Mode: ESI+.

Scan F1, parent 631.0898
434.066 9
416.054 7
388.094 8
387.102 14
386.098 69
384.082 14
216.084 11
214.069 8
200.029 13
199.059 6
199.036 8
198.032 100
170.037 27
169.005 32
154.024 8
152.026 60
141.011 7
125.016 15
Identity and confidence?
Unknown. Eluted at 180 s.

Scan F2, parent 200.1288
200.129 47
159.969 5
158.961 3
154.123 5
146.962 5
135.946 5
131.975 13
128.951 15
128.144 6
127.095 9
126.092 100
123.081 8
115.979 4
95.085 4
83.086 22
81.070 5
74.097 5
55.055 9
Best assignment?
Composition C10H18NO3+; not identified further. Confidence 0.97. Eluted at 184 s.
Assigned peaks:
- m/z 55.055 C4H7+
- m/z 74.097 C4H12N+
- m/z 81.070 C6H9+
- m/z 83.086 C6H11+
- m/z 95.085 C7H11+
- m/z 123.081 C8H11O+ loss of C2H7NO2
- m/z 126.092 C7H12NO+ loss of C3H6O2
- m/z 128.144 C8H18N+ loss of C2O3
- m/z 154.123 C9H16NO+ loss of CH2O2
- m/z 200.129 C10H18NO3+ (precursor)

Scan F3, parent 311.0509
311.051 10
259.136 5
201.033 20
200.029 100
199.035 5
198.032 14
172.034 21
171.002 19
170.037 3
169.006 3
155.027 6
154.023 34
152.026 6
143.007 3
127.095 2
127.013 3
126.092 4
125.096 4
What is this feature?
No annotation. Eluted at 172 s.

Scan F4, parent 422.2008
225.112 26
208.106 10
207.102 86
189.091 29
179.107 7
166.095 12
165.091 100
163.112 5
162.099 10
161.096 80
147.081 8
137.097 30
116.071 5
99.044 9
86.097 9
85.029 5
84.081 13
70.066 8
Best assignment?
C18H32NO10+; most likely C18H28O10 as [M+NH4]+. No structure assigned. Confidence 0.97. Eluted at 167 s.
Structure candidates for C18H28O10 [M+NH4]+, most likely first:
- CC(=CC=CCC(C)C(O)CC(=O)O)C(=O)OC1OC(CO)C(O)C(O)C1O: 0.06
- CC(=CC=CCC(C)C(CC(=O)O)OC1OC(CO)C(O)C(O)C1O)C(=O)O: 0.04
- none of these: 0.90
Assigned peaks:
- m/z 85.029 C4H5O2+
- m/z 99.044 C5H7O2+
- m/z 137.097 C9H13O+
- m/z 147.081 C10H11O+
- m/z 161.096 C11H13O+
- m/z 163.112 C11H15O+
- m/z 165.091 C10H13O2+
- m/z 179.107 C11H15O2+
- m/z 189.091 C12H13O2+
- m/z 207.102 C12H15O3+
- m/z 225.112 C12H17O4+

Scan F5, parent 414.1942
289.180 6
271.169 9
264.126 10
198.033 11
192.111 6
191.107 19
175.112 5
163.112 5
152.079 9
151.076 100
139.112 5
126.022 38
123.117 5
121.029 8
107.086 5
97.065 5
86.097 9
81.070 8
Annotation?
C20H32NO6S+; most likely C20H31NO6S as [M+H]+. No structure assigned. Confidence 0.93. Eluted at 215 s.
Structure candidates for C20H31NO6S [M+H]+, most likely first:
- Cc1c(O)cc2c(c1C)OC(C)(CCCC(C)C(=O)NCCS(=O)(=O)O)CC2 (in silico): 0.21
- none of these: 0.79
Assigned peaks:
- m/z 81.070 C6H9+
- m/z 86.097 C5H12N+
- m/z 97.065 C6H9O+
- m/z 107.086 C8H11+
- m/z 121.029 C7H5O2+
- m/z 123.117 C9H15+
- m/z 126.022 C2H8NO3S+
- m/z 139.112 C9H15O+
- m/z 151.076 C9H11O2+
- m/z 163.112 C11H15O+
- m/z 175.112 C12H15O+
- m/z 191.107 C12H15O2+
- m/z 264.126 C11H22NO4S+
- m/z 271.169 C18H23O2+
- m/z 289.180 C18H25O3+

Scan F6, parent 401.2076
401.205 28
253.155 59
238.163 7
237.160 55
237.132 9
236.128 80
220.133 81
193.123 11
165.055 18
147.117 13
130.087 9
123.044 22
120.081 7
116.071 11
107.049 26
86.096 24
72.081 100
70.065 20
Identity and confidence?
C22H29N2O5+; most likely C22H28N2O5 as [M+H]+. No structure assigned. Class: Phenols. Confidence 0.96. Eluted at 169 s.
Structure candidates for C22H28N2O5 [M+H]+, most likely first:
- O=C(CCc1ccc(O)cc1)NCCCCNC(=O)CCc1ccc(O)c(O)c1 (in silico): 0.21
- none of these: 0.79
Assigned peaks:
- m/z 70.065 C4H8N+
- m/z 72.081 C4H10N+
- m/z 86.096 C5H12N+
- m/z 107.049 C7H7O+
- m/z 116.071 C5H10NO2+
- m/z 120.081 C8H10N+
- m/z 123.044 C7H7O2+
- m/z 130.087 C6H12NO2+
- m/z 147.117 C11H15+
- m/z 165.055 C9H9O3+
- m/z 193.123 C12H17O2+
- m/z 220.133 C13H18NO2+
- m/z 236.128 C13H18NO3+
- m/z 237.160 C13H21N2O2+
- m/z 253.155 C13H21N2O3+
- m/z 401.205 C22H29N2O5+ (precursor)

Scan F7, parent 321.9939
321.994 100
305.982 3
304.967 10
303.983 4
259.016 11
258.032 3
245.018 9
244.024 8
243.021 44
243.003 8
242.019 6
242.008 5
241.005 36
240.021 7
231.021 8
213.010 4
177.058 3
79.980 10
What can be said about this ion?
Composition C14H9ClNO4S+; not identified further. Confidence 0.95. Eluted at 181 s.
Structure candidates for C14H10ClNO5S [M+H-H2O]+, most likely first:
- 2-(4-chloro-3-sulfamoylbenzoyl)benzoic acid, NS(=O)(=O)c1cc(C(=O)c2ccccc2C(=O)O)ccc1Cl: 0.28
- none of these: 0.72
Assigned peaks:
- m/z 213.010 C13H6ClO+
- m/z 231.021 C13H8ClO2+ loss of CHNO2S
- m/z 240.021 C14H7ClNO+ loss of H2O3S
- m/z 243.021 C14H8ClO2+ loss of HNO2S
- m/z 258.032 C14H9ClNO2+ loss of O2S
- m/z 259.016 C14H8ClO3+ loss of HNOS
- m/z 303.983 C14H7ClNO3S+ loss of H2O
- m/z 321.994 C14H9ClNO4S+ (precursor)

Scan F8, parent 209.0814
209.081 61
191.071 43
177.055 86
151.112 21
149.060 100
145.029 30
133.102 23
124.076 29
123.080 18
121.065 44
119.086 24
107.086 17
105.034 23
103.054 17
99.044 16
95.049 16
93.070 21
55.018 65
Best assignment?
Precursor ion composition C11H13O4+; no structure assigned. Eluted at 180 s.
Assigned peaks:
- m/z 55.018 C3H3O+
- m/z 93.070 C7H9+
- m/z 95.049 C6H7O+
- m/z 99.044 C5H7O2+
- m/z 103.054 C8H7+
- m/z 105.034 C7H5O+
- m/z 107.086 C8H11+
- m/z 119.086 C9H11+ loss of C2H2O4
- m/z 121.065 C8H9O+ loss of C3H4O3
- m/z 123.080 C8H11O+ loss of C3H2O3
- m/z 145.029 C9H5O2+ loss of C2H8O2
- m/z 149.060 C9H9O2+ loss of C2H4O2
- m/z 177.055 C10H9O3+ loss of CH4O
- m/z 191.071 C11H11O3+ loss of H2O
- m/z 209.081 C11H13O4+ (precursor)

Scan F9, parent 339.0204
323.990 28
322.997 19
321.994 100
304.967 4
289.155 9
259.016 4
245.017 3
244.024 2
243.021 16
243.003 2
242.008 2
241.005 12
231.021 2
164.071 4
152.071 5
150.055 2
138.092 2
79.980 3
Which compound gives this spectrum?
Formula C14H11ClN2O4S, ion [M+H]+. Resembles chlorthalidone (OC1(c2ccc(Cl)c(S(N)(=O)=O)c2)NC(=O)c2ccccc21) but not peak for peak; possibly an isomer. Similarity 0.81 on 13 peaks. Eluted at 181 s.
Assigned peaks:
- m/z 231.021 C13H8ClO2+
- m/z 243.021 C14H8ClO2+ loss of H4N2O2S
- m/z 259.016 C14H8ClO3+ loss of H4N2OS
- m/z 321.994 C14H9ClNO4S+ loss of NH3

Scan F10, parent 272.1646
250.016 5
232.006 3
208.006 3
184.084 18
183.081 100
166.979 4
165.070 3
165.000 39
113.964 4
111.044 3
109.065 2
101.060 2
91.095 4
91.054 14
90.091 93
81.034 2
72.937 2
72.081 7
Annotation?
C17H22NO2+; most likely C17H21NO2 as [M+H]+. No structure assigned. Class: Benzene and substituted derivatives. Confidence 0.92. Eluted at 176 s.
Structure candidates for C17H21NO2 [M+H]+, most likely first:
- CN(C)CCOC(c1ccccc1)c1ccccc1O (in silico): 0.17
- none of these: 0.83
Assigned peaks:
- m/z 72.081 C4H10N+
- m/z 90.091 C4H12NO+
- m/z 91.054 C7H7+
- m/z 183.081 C13H11O+ loss of C4H11NO

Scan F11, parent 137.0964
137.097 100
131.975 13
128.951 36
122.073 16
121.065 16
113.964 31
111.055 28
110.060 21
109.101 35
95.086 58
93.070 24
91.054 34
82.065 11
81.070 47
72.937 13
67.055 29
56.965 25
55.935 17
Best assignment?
Composition C9H13O+; not identified further. Confidence 1.00. Eluted at 206 s.
Assigned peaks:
- m/z 67.055 C5H7+ loss of C4H6O
- m/z 81.070 C6H9+ loss of C3H4O
- m/z 91.054 C7H7+ loss of C2H6O
- m/z 93.070 C7H9+ loss of C2H4O
- m/z 95.086 C7H11+ loss of C2H2O
- m/z 109.101 C8H13+ loss of CO
- m/z 121.065 C8H9O+ loss of CH4
- m/z 122.073 C8H10O+•
- m/z 137.097 C9H13O+ (precursor)

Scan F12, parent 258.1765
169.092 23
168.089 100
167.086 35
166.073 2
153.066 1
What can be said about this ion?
Unknown. Eluted at 203 s.

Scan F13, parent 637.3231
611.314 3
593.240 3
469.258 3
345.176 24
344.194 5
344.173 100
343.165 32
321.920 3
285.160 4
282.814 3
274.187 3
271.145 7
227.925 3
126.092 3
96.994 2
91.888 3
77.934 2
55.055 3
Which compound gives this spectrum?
No annotation. Eluted at 190 s.

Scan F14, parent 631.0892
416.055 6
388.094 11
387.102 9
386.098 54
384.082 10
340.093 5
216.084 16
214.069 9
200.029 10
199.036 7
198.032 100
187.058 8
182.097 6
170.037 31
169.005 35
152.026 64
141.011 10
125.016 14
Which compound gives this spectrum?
No annotation. Eluted at 197 s.

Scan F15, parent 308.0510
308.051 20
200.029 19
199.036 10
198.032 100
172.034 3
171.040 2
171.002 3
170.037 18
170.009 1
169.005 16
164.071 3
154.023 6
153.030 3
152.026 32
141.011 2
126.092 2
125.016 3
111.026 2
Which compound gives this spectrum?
Level 2: Clopidogrel carboxylic acid | C15H14ClNO2S | [M+H]+ | O=C(O)C(c1ccccc1Cl)N1CCc2sccc2C1. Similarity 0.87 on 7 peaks. Eluted at 171 s.
Assigned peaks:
- m/z 111.026 C6H7S+
- m/z 125.016 C7H6Cl+ chlorobenzyl
- m/z 141.011 C7H6ClO+
- m/z 152.026 C8H7ClN+
- m/z 169.005 C8H6ClO2+ from *C(C(=O)O)c1ccccc1Cl
- m/z 170.037 C8H9ClNO+
- m/z 198.032 C9H9ClNO2+
- m/z 308.051 C15H15ClNO2S+ (precursor)

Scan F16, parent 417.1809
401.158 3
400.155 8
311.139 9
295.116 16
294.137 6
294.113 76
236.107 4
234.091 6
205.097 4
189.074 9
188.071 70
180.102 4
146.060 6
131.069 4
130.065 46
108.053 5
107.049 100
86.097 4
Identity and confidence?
C25H25N2O4+; most likely C25H24N2O4 as [M+H]+. No structure assigned. Confidence 0.97. Eluted at 193 s.
Assigned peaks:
- m/z 107.049 C7H7O+
- m/z 130.065 C9H8N+
- m/z 146.060 C9H8NO+
- m/z 188.071 C11H10NO2+
- m/z 234.091 C16H12NO+
- m/z 294.113 C18H16NO3+
- m/z 311.139 C18H19N2O3+
- m/z 400.155 C25H22NO4+ loss of NH3

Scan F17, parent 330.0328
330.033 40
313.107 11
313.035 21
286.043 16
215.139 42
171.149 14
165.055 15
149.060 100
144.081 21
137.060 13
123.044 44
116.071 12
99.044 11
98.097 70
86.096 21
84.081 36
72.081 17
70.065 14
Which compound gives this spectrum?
[M+Na]+ of C15H14ClNO2S: Clopidogrel carboxylic acid, O=C(O)C(c1ccccc1Cl)N1CCc2sccc2C1. Class: Carboxylic acids and derivatives. Another ion of the same compound would help confirm this. Confidence 0.92. Eluted at 172 s.
Assigned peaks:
- m/z 70.065 C4H8N+
- m/z 72.081 C4H10N+
- m/z 84.081 C5H10N+
- m/z 99.044 C5H7O2+
- m/z 116.071 C5H10NO2+
- m/z 123.044 C7H7O2+
- m/z 137.060 C8H9O2+
- m/z 144.081 C10H10N+
- m/z 149.060 C9H9O2+
- m/z 286.043 C14H14ClNNaS+ loss of CO2
- m/z 330.033 C15H14ClNNaO2S+ (precursor)

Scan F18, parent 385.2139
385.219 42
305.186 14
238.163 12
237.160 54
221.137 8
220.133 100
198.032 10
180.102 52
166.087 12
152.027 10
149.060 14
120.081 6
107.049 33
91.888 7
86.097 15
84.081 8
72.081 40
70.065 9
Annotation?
Composition C22H29N2O4+; not identified further. Confidence 0.98. Eluted at 180 s.
Assigned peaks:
- m/z 70.065 C4H8N+
- m/z 72.081 C4H10N+
- m/z 84.081 C5H10N+
- m/z 86.097 C5H12N+
- m/z 107.049 C7H7O+
- m/z 120.081 C8H10N+
- m/z 149.060 C9H9O2+
- m/z 166.087 C9H12NO2+
- m/z 180.102 C10H14NO2+
- m/z 220.133 C13H18NO2+
- m/z 237.160 C13H21N2O2+
- m/z 305.186 C17H25N2O3+ loss of C5H4O

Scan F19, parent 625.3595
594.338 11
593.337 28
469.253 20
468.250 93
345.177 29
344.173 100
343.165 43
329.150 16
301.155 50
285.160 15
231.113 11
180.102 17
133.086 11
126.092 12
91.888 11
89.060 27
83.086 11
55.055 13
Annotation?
C34H49N4O7+; most likely C34H48N4O7 as [M+H]+. No structure assigned. Confidence 0.94. Eluted at 202 s.
Assigned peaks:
- m/z 55.055 C4H7+
- m/z 83.086 C6H11+
- m/z 126.092 C7H12NO+
- m/z 180.102 C10H14NO2+
- m/z 231.113 C13H15N2O2+
- m/z 285.160 C17H21N2O2+
- m/z 301.155 C17H21N2O3+
- m/z 329.150 C18H21N2O4+
- m/z 343.165 C19H23N2O4+
- m/z 344.173 C19H24N2O4+•
- m/z 468.250 C26H34N3O5+

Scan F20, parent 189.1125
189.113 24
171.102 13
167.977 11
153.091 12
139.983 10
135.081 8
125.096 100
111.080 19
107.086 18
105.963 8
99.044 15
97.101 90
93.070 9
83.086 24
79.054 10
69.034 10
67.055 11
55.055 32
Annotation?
C9H17O4+; most likely C9H16O4 as [M+H]+. No structure assigned. Class: Fatty Acyls. Confidence 0.94. Eluted at 184 s.
Structure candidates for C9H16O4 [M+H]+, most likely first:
- Azelaic acid, O=C(O)CCCCCCCC(=O)O: 0.49
- 3-ethylheptanedioic acid, CCC(CCCC(=O)O)CC(=O)O: 0.03
- 3,4-dimethylheptanedioic acid, CC(CCC(=O)O)C(C)CC(=O)O: 0.03
- none of these: 0.45
Assigned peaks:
- m/z 55.055 C4H7+
- m/z 67.055 C5H7+
- m/z 69.034 C4H5O+
- m/z 79.054 C6H7+
- m/z 83.086 C6H11+
- m/z 93.070 C7H9+ loss of C2H8O4
- m/z 97.101 C7H13+ loss of C2H4O4
- m/z 99.044 C5H7O2+ loss of C4H10O2
- m/z 107.086 C8H11+ loss of CH6O4
- m/z 111.080 C7H11O+ loss of C2H6O3
- m/z 125.096 C8H13O+ loss of CH2O2 + H2O
- m/z 135.081 C9H11O+ loss of 3 H2O
- m/z 153.091 C9H13O2+ loss of 2 H2O
- m/z 171.102 C9H15O3+ loss of H2O
- m/z 189.113 C9H17O4+ (precursor)

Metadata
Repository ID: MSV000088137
